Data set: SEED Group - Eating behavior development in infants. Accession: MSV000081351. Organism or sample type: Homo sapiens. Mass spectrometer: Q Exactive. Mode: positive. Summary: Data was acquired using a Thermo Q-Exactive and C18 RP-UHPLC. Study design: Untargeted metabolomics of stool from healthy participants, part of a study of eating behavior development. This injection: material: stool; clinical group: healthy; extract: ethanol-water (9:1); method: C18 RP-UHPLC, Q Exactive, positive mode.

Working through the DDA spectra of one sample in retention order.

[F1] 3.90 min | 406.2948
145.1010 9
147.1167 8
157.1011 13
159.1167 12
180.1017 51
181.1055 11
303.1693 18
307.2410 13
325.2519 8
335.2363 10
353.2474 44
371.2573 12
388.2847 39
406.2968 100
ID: Composition C24H40NO4+; not identified further. Class: Steroids and steroid derivatives. Confidence 0.98.
Peaks:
  145.1010 C11H13+
  147.1167 C11H15+
  157.1011 C12H13+
  159.1167 C12H15+
  180.1017 C10H14NO2+
  307.2410 C23H31+
  325.2519 C23H33O+
  335.2363 C24H31O+
  353.2474 C24H33O2+
  371.2573 C24H35O3+
  388.2847 C24H38NO3+
  406.2968 C24H40NO4+ precursor

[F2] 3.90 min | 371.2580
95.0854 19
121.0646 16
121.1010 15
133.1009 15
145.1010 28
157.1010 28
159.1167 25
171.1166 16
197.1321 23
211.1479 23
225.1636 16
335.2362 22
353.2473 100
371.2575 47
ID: Composition C24H35O3+; not identified further. Class: Steroids and steroid derivatives. Confidence 1.00.
Peaks:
  95.0854 C7H11+
  121.0646 C8H9O+
  121.1010 C9H13+
  145.1010 C11H13+
  157.1010 C12H13+
  159.1167 C12H15+
  171.1166 C13H15+
  197.1321 C15H17+
  211.1479 C16H19+
  225.1636 C17H21+
  335.2362 C24H31O+
  353.2473 C24H33O2+
  371.2575 C24H35O3+ precursor

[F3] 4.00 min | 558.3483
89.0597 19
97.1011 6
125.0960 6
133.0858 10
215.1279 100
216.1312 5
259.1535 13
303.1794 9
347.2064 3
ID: Likely formula C25H48O12 ([M+NH4]+, ion C25H52NO12+). Confidence 1.00.
Peaks:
  89.0597 C4H9O2+
  97.1011 C7H13+
  125.0960 C8H13O+
  215.1279 C11H19O4+
  259.1535 C13H23O5+
  303.1794 C15H27O6+
Chance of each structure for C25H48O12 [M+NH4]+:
  13% O=C(O)CCCCCCCC(=O)OCCOCCOCCOCCOCCOCCOCCOCCO (in silico)
  9% O=C(CCCCCCCC(=O)OCCOCCOCCOCCO)OCCOCCOCCOCCO (in silico)
  78% something else

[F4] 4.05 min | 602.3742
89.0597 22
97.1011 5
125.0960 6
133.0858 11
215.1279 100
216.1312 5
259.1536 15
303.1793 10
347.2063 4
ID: Likely formula C27H52O13 ([M+NH4]+, ion C27H56NO13+). Confidence 0.98.
Peaks:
  89.0597 C4H9O2+
  97.1011 C7H13+
  125.0960 C8H13O+
  215.1279 C11H19O4+
  259.1536 C13H23O5+
  303.1793 C15H27O6+
Chance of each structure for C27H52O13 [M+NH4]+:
  15% O=C(O)CCCCCCCC(=O)OCCOCCOCCOCCOCCOCCOCCOCCOCCO (in silico)
  7% O=C(CCCCCCCC(=O)OCCOCCOCCOCCOCCO)OCCOCCOCCOCCO (in silico)
  78% something else

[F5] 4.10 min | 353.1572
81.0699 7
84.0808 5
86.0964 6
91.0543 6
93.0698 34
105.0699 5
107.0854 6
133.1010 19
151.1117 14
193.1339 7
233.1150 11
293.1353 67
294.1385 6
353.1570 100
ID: Likely formula C16H26O7 ([M+Na]+, ion C16H26NaO7+). Confidence 0.93.
Peaks:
  81.0699 C6H9+
  91.0543 C7H7+
  93.0698 C7H9+
  105.0699 C8H9+
  107.0854 C8H11+
  151.1117 C10H15O+
  233.1150 C12H18NaO3+
  293.1353 C14H22NaO5+
  353.1570 C16H26NaO7+ precursor

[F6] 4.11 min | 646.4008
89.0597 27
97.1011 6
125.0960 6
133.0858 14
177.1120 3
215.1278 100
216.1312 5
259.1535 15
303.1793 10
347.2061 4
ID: Likely formula C29H56O14 ([M+NH4]+, ion C29H60NO14+). Confidence 0.99.
Peaks:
  89.0597 C4H9O2+
  97.1011 C7H13+
  125.0960 C8H13O+
  215.1278 C11H19O4+
  259.1535 C13H23O5+
  303.1793 C15H27O6+
  347.2061 C17H31O7+
Chance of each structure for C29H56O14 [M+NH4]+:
  16% O=C(O)CCCCCCCC(=O)OCCOCCOCCOCCOCCOCCOCCOCCOCCOCCO (in silico)
  84% something else

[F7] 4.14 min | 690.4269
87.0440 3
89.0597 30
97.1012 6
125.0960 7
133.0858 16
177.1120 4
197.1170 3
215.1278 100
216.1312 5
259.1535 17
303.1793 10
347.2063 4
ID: Likely formula C31H60O15 ([M+NH4]+, ion C31H64NO15+). Confidence 0.98.
Peaks:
  89.0597 C4H9O2+
  97.1012 C7H13+
  125.0960 C8H13O+
  215.1278 C11H19O4+
  259.1535 C13H23O5+
  303.1793 C15H27O6+
  347.2063 C17H31O7+
Chance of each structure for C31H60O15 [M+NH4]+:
  20% O=C(O)CCCCCCCC(=O)OCCOCCOCCOCCOCCOCCOCCOCCOCCOCCOCCO (in silico)
  80% something else

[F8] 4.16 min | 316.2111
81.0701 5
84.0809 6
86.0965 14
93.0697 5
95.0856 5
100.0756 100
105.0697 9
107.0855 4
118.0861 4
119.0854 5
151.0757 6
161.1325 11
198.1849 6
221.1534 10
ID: Tentative composition C16H30NO5+. Confidence 0.82.
Peaks:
  81.0701 C6H9+
  84.0809 C5H10N+
  86.0965 C5H12N+
  93.0697 C7H9+
  95.0856 C7H11+
  100.0756 C5H10NO+
  105.0697 C8H9+
  107.0855 C8H11+
  118.0861 C5H12NO2+
  119.0854 C9H11+
  151.0757 C9H11O2+
  161.1325 C12H17+
  198.1849 C12H24NO+
  221.1534 C14H21O2+

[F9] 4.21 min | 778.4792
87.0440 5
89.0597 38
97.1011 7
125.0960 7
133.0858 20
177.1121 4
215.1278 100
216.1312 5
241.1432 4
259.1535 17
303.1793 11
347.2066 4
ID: Likely formula C35H68O17 ([M+NH4]+, ion C35H72NO17+). Confidence 0.98.
Peaks:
  87.0440 C4H7O2+
  89.0597 C4H9O2+
  97.1011 C7H13+
  125.0960 C8H13O+
  177.1121 C8H17O4+
  215.1278 C11H19O4+
  259.1535 C13H23O5+
  303.1793 C15H27O6+
Chance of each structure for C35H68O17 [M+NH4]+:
  22% O=C(O)CCCCCCCC(=O)OCCOCCOCCOCCOCCOCCOCCOCCOCCOCCOCCOCCOCCO (in silico)
  78% something else

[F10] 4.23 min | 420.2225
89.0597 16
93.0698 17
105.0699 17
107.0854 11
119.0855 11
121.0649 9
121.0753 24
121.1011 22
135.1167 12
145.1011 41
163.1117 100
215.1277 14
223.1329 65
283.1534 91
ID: Likely formula C19H30O9 ([M+NH4]+, ion C19H34NO9+). Confidence 0.99.
Peaks:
  89.0597 C4H9O2+
  93.0698 C7H9+
  105.0699 C8H9+
  107.0854 C8H11+
  119.0855 C9H11+
  121.0649 C8H9O+
  121.1011 C9H13+
  135.1167 C10H15+
  145.1011 C11H13+
  163.1117 C11H15O+
  215.1277 C11H19O4+
  223.1329 C13H19O3+
  283.1534 C15H23O5+
Chance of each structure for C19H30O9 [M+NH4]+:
  7% CC(=O)OCC(OC(C)=O)C(OC(C)=O)C1OC(C)(C)CC(OC(C)=O)C1C
  3% CCC(OC(C)=O)C(C)C1OC(OC(C)=O)(C(=O)OC)CC(OC(C)=O)C1C
  90% something else

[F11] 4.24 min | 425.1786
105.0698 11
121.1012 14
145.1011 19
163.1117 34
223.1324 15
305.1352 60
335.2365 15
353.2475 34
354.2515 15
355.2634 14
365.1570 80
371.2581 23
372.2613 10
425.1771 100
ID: Likely formula C19H30O9 ([M+Na]+, ion C19H30NaO9+). Confidence 0.93.
Peaks:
  105.0698 C8H9+
  121.1012 C9H13+
  145.1011 C11H13+
  163.1117 C11H15O+
  223.1324 C13H19O3+
  305.1352 C15H22NaO5+
  365.1570 C17H26NaO7+
  425.1771 C19H30NaO9+ precursor
Chance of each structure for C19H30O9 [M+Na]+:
  7% CCC(OC(C)=O)C(C)C1OC(OC(C)=O)(C(=O)OC)CC(OC(C)=O)C1C
  5% CC(=O)OCC(OC(C)=O)C(OC(C)=O)C1OC(C)(C)CC(OC(C)=O)C1C
  4% CCC(OC(C)=O)C(OC(C)=O)C1OC(C)(C(=O)OC)CC(OC(C)=O)C1C
  4% CCC(OC(C)=O)C(OC(C)=O)C1OC(OC(C)=O)(C(=O)OC)CC(C)C1C
  80% something else

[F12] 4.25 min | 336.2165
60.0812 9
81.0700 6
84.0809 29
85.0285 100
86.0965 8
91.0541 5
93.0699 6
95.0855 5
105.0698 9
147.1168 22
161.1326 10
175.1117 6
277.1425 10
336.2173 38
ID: Composition C19H30NO4+; not identified further. Class: Fatty Acyls. Confidence 0.99.
Peaks:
  60.0812 C3H10N+
  81.0700 C6H9+
  84.0809 C5H10N+
  85.0285 C4H5O2+
  86.0965 C5H12N+
  91.0541 C7H7+
  93.0699 C7H9+
  95.0855 C7H11+
  105.0698 C8H9+
  147.1168 C11H15+
  161.1326 C12H17+
  175.1117 C12H15O+
  277.1425 C16H21O4+
  336.2173 C19H30NO4+ precursor
